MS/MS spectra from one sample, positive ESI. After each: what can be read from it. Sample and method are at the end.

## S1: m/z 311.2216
71.0860 86 C5H11+
81.0702 39 C6H9+
91.0544 25 C7H7+
93.0701 36 C7H9+
95.0494 39 C6H7O+
95.0857 45 C7H11+
99.0807 67 C6H11O+
119.0858 27 C9H11+
151.1122 100 C10H15O+
177.1279 36 C12H17O+
209.1177 36
237.1123 28
275.2008 46 C18H27O2+ (loss of 2 H2O)
293.2111 97 C18H29O3+ (loss of H2O)
Identity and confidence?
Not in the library, but it fragments like FA 18:2;O offset by +13.9793 = +O -H2. (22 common, 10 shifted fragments) Likely C18H30O4, observed as [M+H]+. The link is tentative. tR 662 s.

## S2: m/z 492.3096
71.0733 1
86.0967 22 C5H12N+
104.1071 2
125.0001 13 C2H6O4P+
184.0738 100 C5H15NO4P+
474.2984 1
492.3123 1 C24H47NO7P+ precursor
Identity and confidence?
Fragments are those of a lysophosphatidylcholine. Mass fits LPC 16:2, C24H46NO7P, as [M+H]+. tR 662 s.

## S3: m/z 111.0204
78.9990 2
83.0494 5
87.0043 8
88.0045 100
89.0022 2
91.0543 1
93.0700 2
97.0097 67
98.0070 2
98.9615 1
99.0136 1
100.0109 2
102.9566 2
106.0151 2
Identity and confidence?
Unassigned. tR 663 s.

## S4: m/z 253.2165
81.0702 96 C6H9+
83.0858 70 C6H11+
93.0701 44 C7H9+
95.0857 100 C7H11+
97.1014 59 C7H13+
107.0858 34 C8H11+
109.1014 51 C8H13+
119.0858 32 C9H11+
121.1014 56 C9H13+
133.1014 38 C10H13+
135.1171 49 C10H15+
217.1957 55 C16H25+ (loss of 2 H2O)
235.2062 35 C16H27O+ (loss of H2O)
253.2166 39 C16H29O2+ precursor
Best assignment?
The ion is C16H29O2+. Likely class: Fatty Acyls. tR 668 s.

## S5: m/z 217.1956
81.0702 22 C6H9+
91.0545 23 C7H7+
93.0701 23 C7H9+
95.0857 25 C7H11+
105.0702 21 C8H9+
107.0857 17 C8H11+
109.1015 18 C8H13+
119.0858 30 C9H11+ (loss of C7H14)
121.1015 34 C9H13+ (loss of C7H12)
133.1015 37 C10H13+ (loss of C6H12)
135.1171 35 C10H15+ (loss of C6H10)
147.1171 32 C11H15+ (loss of C5H10)
161.1329 29 C12H17+ (loss of C4H8)
217.1958 100 C16H25+ precursor
Which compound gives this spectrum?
The ion is C16H25+. Possibly formed in the source. Co-elutes with S4, which gives this ion as a fragment: possibly formed in the source. tR 668 s.

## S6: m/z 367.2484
71.0860 40 C5H11+
79.0546 26 C6H7+
81.0702 26 C6H9+
93.0701 16 C7H9+
95.0857 18 C7H11+
97.1014 26 C7H13+
99.0807 27 C6H11O+
107.0857 19 C8H11+
109.1014 13 C8H13+
125.0964 26 C8H13O+
189.1125 12 C9H17O4+
275.2005 16 C18H27O2+ (loss of C3H8O3)
293.2112 100 C18H29O3+ (loss of C3H6O2)
367.2475 43 C21H35O5+ precursor
Which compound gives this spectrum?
The ion is C21H35O5+. tR 671 s.

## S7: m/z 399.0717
85.0286 14 C4H5O2+
119.0495 15 C8H7O+
141.0185 37 C6H5O4+
147.0444 97 C9H7O2+
169.0134 10 C7H5O5+
195.0292 100 C9H7O5+
205.0138 23
209.0084 22 C9H5O6+
223.0243 17 C10H7O6+
227.0192 18 C9H7O7+
251.0190 24 C11H7O7+
269.0294 19 C11H9O8+
279.0137 100 C12H7O8+
399.0719 31 C20H15O9+ precursor
Annotation?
Ion formula probably C20H15O9+. tR 675 s.

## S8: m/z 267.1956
79.0545 28 C6H7+
81.0702 37 C6H9+
83.0858 28 C6H11+
91.0544 29 C7H7+
93.0701 40 C7H9+
95.0858 28 C7H11+
107.0858 31 C8H11+
119.0857 26 C9H11+
121.1014 60 C9H13+
133.1014 40 C10H13+
137.0964 46 C9H13O+
231.1748 26 C16H23O+ (loss of 2 H2O)
249.1854 100 C16H25O2+ (loss of H2O)
267.1956 27 C16H27O3+ precursor
Identity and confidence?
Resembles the [M+H-2H2O]+ spectrum of FA 18:2;O3 (m/z 293.2111); the precursor differs by -C2H2. 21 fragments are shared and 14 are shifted. Ion formula C16H27O3+. Treat the relationship as a lead only. tR 680 s.

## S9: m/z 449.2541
79.0546 12 C6H7+
81.0703 18 C6H9+
93.0700 18 C7H9+
95.0858 23 C7H11+
107.0858 15 C8H11+
109.1014 10 C8H13+
119.0859 11 C9H11+
121.1013 26 C9H13+
133.1015 11 C10H13+
135.1172 11 C10H15+
147.0444 64 C9H7O2+
163.0395 19 C9H7O3+
249.1854 100 C16H25O2+
267.1954 12 C16H27O3+
What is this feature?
C25H37O7+; most likely C25H36O7 as [M+H]+. No structure assigned. tR 680 s.

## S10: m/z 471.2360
81.0702 4 C6H9+
123.0419 3 C5H8NaO2+
134.9819 4
147.0445 6 C9H7O2+
172.9527 12
187.0370 7 C9H8NaO3+
190.9633 5
228.9790 4
291.1942 3 C16H28NaO3+
307.1875 24 C16H28NaO4+
317.1791 8
335.1898 4
453.1718 8
471.2370 100 C25H36NaO7+ precursor
Which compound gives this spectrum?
The ion is C25H36NaO7+. tR 683 s.

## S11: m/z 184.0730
71.0734 5
86.0967 79 C5H12N+ (loss of H3PO4)
98.0603 1
98.9844 8 H4O4P+ (loss of C5H11N)
104.1074 2
105.0337 2
106.0371 2
115.9641 1
124.0759 2
125.0001 60 C2H6O4P+ (loss of C3H9N)
138.0916 2
156.1023 1
166.0860 2
184.0738 100 C5H15NO4P+ precursor
Which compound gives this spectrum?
The ion is C5H15NO4P+. tR 684 s.

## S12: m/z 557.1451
107.0494 1
121.0648 2
123.0419 1
141.0184 4 C6H5O4+
144.0115 1
165.0186 27 C8H5O4+
179.0345 2
183.0292 100 C8H7O5+
191.0343 3
273.0753 1
285.0759 61 C16H13O5+
287.9973 3
306.0059 2
447.3483 2
Which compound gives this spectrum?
The ion is C31H25O10+. tR 686 s.

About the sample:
Organism or sample type: Solanum lycopersicum
Mass spectrometer: Q Exactive
Preparation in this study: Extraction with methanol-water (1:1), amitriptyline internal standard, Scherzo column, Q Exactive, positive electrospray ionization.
This injection: method: Scherzo column, positive ESI, Q Exactive; extract: methanol-water (1:1); material: Core
Study: Tomato Endophyte Positive Mode
MassIVE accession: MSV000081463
